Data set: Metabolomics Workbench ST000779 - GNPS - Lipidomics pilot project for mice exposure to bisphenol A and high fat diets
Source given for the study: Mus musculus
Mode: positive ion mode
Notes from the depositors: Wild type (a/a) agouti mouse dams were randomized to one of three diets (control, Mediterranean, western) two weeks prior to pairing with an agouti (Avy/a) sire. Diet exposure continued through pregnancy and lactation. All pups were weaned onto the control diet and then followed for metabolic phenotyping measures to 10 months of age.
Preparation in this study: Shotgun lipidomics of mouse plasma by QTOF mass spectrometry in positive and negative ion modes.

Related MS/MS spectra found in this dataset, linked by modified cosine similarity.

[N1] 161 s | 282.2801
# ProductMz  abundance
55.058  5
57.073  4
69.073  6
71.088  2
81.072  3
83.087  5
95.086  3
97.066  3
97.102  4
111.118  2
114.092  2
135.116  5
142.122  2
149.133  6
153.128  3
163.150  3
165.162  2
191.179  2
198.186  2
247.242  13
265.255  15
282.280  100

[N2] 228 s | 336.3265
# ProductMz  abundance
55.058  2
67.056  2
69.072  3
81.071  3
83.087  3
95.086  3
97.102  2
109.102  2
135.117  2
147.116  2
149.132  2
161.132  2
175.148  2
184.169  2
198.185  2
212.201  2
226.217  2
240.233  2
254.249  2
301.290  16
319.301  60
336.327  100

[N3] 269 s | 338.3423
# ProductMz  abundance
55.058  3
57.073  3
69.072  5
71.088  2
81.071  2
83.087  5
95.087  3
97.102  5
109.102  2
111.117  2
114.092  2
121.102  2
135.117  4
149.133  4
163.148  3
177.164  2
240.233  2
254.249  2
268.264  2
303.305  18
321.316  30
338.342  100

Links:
N3 vs N1: delta m/z 56.062, +C4H8
N2 vs N1: delta m/z 54.046, +C4H6

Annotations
N1: C18H36NO+; most likely C18H35NO as [M+H]+. No structure assigned. Class: Fatty Acyls. (p = 0.90)
N3: Ion formula C22H44NO+; adduct and structure open. Class: Fatty Acyls.
N2: Ion formula C22H42NO+; adduct and structure open. (p = 0.99)
